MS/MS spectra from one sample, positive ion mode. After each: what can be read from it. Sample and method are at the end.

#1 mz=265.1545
84.083|7 103.057|26 105.067|5 107.049|12 [C7H7O+ (C7H14N2O2 lost)] 107.097|7 112.074|6 [C6H10NO+ (C8H11NO2 lost)] 120.081|100 [C8H10N+ (C6H11NO3 lost)] 121.085|5 122.072|5 135.072|5 143.949|6 148.059|6 160.004|5 185.098|5 189.104|5 203.177|5 206.118|7 [C12H16NO2+ (C2H5NO lost)] 210.040|6 218.090|8 219.136|5 231.015|6 245.036|6
Ion C14H21N2O3+, likely [M+H]+ of C14H20N2O3; structure open. Class: Carboxylic acids and derivatives. Confidence 0.99. It comes off at 1.4 min.

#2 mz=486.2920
139.087|3 157.096|23 157.135|12 167.080|4 185.092|20 [C8H13N2O3+] 185.127|14 [C9H17N2O2+] 215.138|100 [C10H19N2O3+] 216.140|13 272.159|4 302.170|19 [C13H24N3O5+ (C9H16N2O2 lost)]
Ion C22H40N5O7+, likely [M+H]+ of C22H39N5O7; structure open. Class: Polypeptides. Confidence 0.98. It comes off at 2.7 min.
Chance of each structure for C22H39N5O7 [M+H]+: CC(C)CC(N)C(=O)NC(C)C(=O)NC(CO)C(=O)N1CCCC1C(=O)NC(C(=O)O)C(C)C (in silico) 0.09 | CC(C)CC(NC(=O)C(C)N)C(=O)NC(CO)C(=O)N1CCCC1C(=O)NC(C(=O)O)C(C)C (in silico) 0.03 | none of these 0.88

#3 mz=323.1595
95.053|3 96.080|8 [C6H10N+] 108.044|3 109.077|3 116.073|3 122.066|3 124.075|11 [C7H10NO+ (C9H13NO4 lost)] 127.019|5 136.075|68 [C8H10NO+ (C8H13NO4 lost)] 137.079|6 140.070|4 [C7H10NO2+ (C9H13NO3 lost)] 149.103|3 150.129|3 163.120|3 164.069|100 [C9H10NO2+ (C7H13NO3 lost)] 165.078|7 182.081|15 [C9H12NO3+ (C7H11NO2 lost)] 185.058|4 187.091|3 189.102|3 262.119|3 304.080|3
Composition C16H23N2O5+; not identified further. Confidence 0.98. It comes off at 3.2 min.

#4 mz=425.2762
86.096|7 [C5H12N+] 116.071|14 [C5H10NO2+] 134.062|6 166.090|8 168.062|7 [C3H10N3O5+] 169.134|42 170.139|10 179.078|5 183.058|5 183.149|72 [C10H19N2O+] 184.150|9 195.081|5 [C14H11O+] 197.129|28 [C10H17N2O2+] 201.050|5 [C7H9N2O5+] 211.143|100 [C11H19N2O2+] 212.147|14 215.137|9 218.146|6 237.087|6 [C11H13N2O4+ (C10H24N2O lost)] 241.156|5 245.132|5 273.123|5
Ion C21H37N4O5+, likely [M+H]+ of C21H36N4O5; structure open. Confidence 0.95. It comes off at 3.3 min.
Chance of each structure for C21H36N4O5 [M+H]+: CC(C)CC(N)C(=O)N1CCCC1C(=O)NC(C(=O)N1CCCC1C(=O)O)C(C)C (in silico) 0.14 | CCC(C)C(N)C(=O)N1CCCC1C(=O)NC(C(=O)N1CCCC1C(=O)O)C(C)C (in silico) 0.04 | none of these 0.82

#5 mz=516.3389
86.096|10 [C5H12N+] 132.101|15 [C6H14NO2+] 142.121|12 143.117|100 [C7H15N2O+] 169.133|8 [C9H17N2O+] 171.112|87 [C8H15N2O2+] 172.113|9 187.145|48 [C9H19N2O2+] 197.127|30 [C10H17N2O2+] 201.125|11 [C12H15N3+•] 215.139|60 [C10H19N2O3+] 216.143|9 233.149|75 [C10H21N2O4+] 234.151|7 239.174|9 [C13H23N2O2+] 243.133|16 [C11H19N2O4+] 284.196|30 [C14H26N3O3+] 328.223|27 [C16H30N3O4+ (C8H16N2O3 lost)] 346.231|9 [C16H32N3O5+ (C8H14N2O2 lost)] 367.230|9 385.245|12 [C18H33N4O5+ (C6H13NO2 lost)] 498.329|9 [C24H44N5O6+ (H2O lost)]
Ion C24H46N5O7+, likely [M+H]+ of C24H45N5O7; structure open. Class: Carboxylic acids and derivatives. Confidence 0.92. It comes off at 3.5 min.

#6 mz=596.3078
120.081|20 [C8H10N+] 157.097|9 [C7H13N2O2+] 185.091|9 [C8H13N2O3+] 210.128|11 [C15H16N+] 211.133|39 [C12H19O3+] 212.137|5 215.139|100 [C10H19N2O3+] 216.143|6 235.109|4 267.149|25 [C17H19N2O+] 268.153|9 284.160|6 [C13H22N3O4+] 295.144|9 [C18H19N2O2+] 296.145|3 302.169|19 [C13H24N3O5+]
Composition C31H42N5O7+; not identified further. Class: Polypeptides. Confidence 1.00. It comes off at 3.6 min.

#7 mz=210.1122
79.061|7 91.054|7 [C7H7+ (C4H9NO3 lost)] 104.061|7 105.034|100 [C7H5O+ (C4H11NO2 lost)] 106.035|7 120.087|9 122.060|6 [C7H8NO+ (C4H8O2 lost)] 124.073|13 136.074|7 136.113|6 138.055|23 [C7H8NO2+ (C4H8O lost)] 138.097|11 149.060|31 [C9H9O2+ (C2H7NO lost)] 149.841|7 150.092|18 [C9H12NO+ (C2H4O2 lost)] 151.098|7 152.071|81 [C8H10NO2+ (C3H6O lost)] 159.041|7 167.094|33 [C9H13NO2+•] 168.103|8 192.107|10 195.103|7
Composition C11H16NO3+; not identified further. Confidence 0.99. It comes off at 3.6 min.
Chance of each structure for C11H12O3 [M+NH4]+: Ethyl benzoylacetate, CCOC(=O)CC(=O)c1ccccc1 0.11 | none of these 0.89

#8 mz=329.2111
131.085|27 [C10H11+ (C11H18O3 lost)] 144.093|15 [C11H12+•] 145.102|28 [C11H13+ (C10H16O3 lost)] 147.117|75 148.120|18 149.059|23 [C9H9O2+ (C12H20O lost)] 156.100|16 157.101|42 [C12H13+ (C9H16O3 lost)] 158.106|16 159.116|31 [C12H15+ (C9H14O3 lost)] 171.114|25 173.096|14 [C12H13O+ (C9H16O2 lost)] 175.111|17 [C12H15O+ (C9H14O2 lost)] 183.102|42 [C10H15O3+ (C11H14 lost)] 199.146|27 211.138|23 225.161|18 239.180|32 [C18H23+ (C3H6O3 lost)] 253.193|63 [C19H25+ (C2H4O3 lost)] 254.203|100 [C19H26+•] 255.205|19 283.204|16 [C20H27O+ (CH2O2 lost)]
Composition C21H29O3+; not identified further. Confidence 0.98. It comes off at 3.9 min.
Chance of each structure for C21H28O3 [M+H]+: COC(=O)C=C(C)C=CC=C(C)C=CC1=C(C)C(=O)CCC1(C)C 0.20 | 1,11-bis(furan-3-yl)-4,8-dimethylundeca-3,7-dien-6-ol, CC(=CC(O)CC(C)=CCCc1ccoc1)CCCc1ccoc1 0.05 | CC(=CC(O)CC(C)=CCCc1ccco1)CCCc1ccoc1 0.03 | none of these 0.72

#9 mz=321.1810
108.081|60 [C7H10N+] 109.082|7 122.095|8 126.093|14 132.081|5 [C9H10N+ (C8H15NO4 lost)] 134.096|6 [C9H12N+ (C8H13NO4 lost)] 136.075|87 [C8H10NO+ (C9H15NO3 lost)] 137.076|7 150.090|100 [C9H12NO+ (C8H13NO3 lost)] 151.093|7 168.101|49 [C9H14NO2+ (C8H11NO2 lost)] 169.103|7 178.086|29 [C10H12NO2+ (C7H13NO2 lost)] 179.086|3 196.097|22 [C10H14NO3+ (C7H11NO lost)] 197.118|7 233.162|5 261.161|3 285.155|4
Composition C17H25N2O4+; not identified further. Confidence 1.00. It comes off at 4.0 min.

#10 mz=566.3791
113.070|14 [C5H9N2O+] 147.117|9 [C11H15+] 159.075|100 [C6H11N2O3+] 159.114|16 161.132|13 [C12H17+] 173.130|9 176.103|10 [C6H14N3O3+] 197.119|30 [C14H15N+•] 211.134|63 [C15H17N+•] 213.114|21 [C14H15NO+•] 213.163|8 [C16H21+] 230.153|17 [C15H20NO+] 241.122|10 [C16H17O2+] 319.243|24 337.251|63 338.256|21 355.261|17 495.321|78 [C30H43N2O4+ (H9NO3 lost)] 496.323|23 513.330|47 [C30H45N2O5+ (2 H2O + NH3 lost)] 514.336|16 [C30H46N2O5+•] 566.374|8 [C30H52N3O7+ precursor]
Ion C30H52N3O7+, likely [M+H]+ of C30H51N3O7; structure open. Class: Steroids and steroid derivatives. Confidence 0.79. It comes off at 4.2 min.

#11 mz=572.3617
136.077|29 165.056|28 [C12H7N+•] 182.082|100 [C9H12NO3+] 183.082|9 199.148|10 [C15H19+] 209.134|18 211.146|12 213.163|19 [C16H21+] 225.114|15 225.163|11 [C17H21+] 227.144|24 227.182|13 264.125|25 295.241|10 [C22H31+] 319.243|47 320.245|8 337.255|92 338.257|26 355.263|12 [C24H35O2+] 518.330|69 519.333|19 536.339|11 [C33H46NO5+ (2 H2O lost)]
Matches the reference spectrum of Tyr-CA. Formula C33H49NO7, ion [M+H]+, structure OC(=O)C(Cc1ccc(O)cc1)NC(=O)CCC(C)C1CCC2C3C(O)CC4CC(O)CCC4(C)C3CC(O)C12C. It comes off at 5.0 min.

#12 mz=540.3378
132.102|13 133.033|16 150.059|38 183.102|13 199.146|12 209.133|20 [C16H17+] 211.149|13 [C16H19+] 213.166|20 [C13H25S+] 223.150|10 [C14H23S+] 227.145|16 [C13H23OS+] 227.178|10 [C17H23+] 232.098|17 255.175|12 [C18H23O+] 309.257|10 [C23H33+] 319.241|39 320.248|10 337.253|100 [C21H37OS+] 338.258|20 355.265|11 [C21H39O2S+ (C8H11NO4 lost)] 409.165|12 486.305|64 [C29H44NO3S+ (3 H2O lost)] 487.307|30
Putatively Met-CA (C29H49NO6S, [M+H]+): CSCCC(NC(=O)CCC(C)C1CCC2C3C(O)CC4CC(O)CCC4(C)C3CC(O)C12C)C(=O)O. It comes off at 5.3 min.

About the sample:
Source: Mus musculus
Instrument: impact
Study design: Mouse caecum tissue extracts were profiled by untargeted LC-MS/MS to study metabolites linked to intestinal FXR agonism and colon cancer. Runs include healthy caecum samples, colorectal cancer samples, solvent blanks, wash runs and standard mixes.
Material: caecum tissue
Method: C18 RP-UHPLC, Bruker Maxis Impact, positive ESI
Health: healthy
Extract: methanol-water (1:1)
Study: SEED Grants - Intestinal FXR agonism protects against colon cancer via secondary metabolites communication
Keywords: SEED Grants, Mouse, GNPS, Metabolomics
Accession: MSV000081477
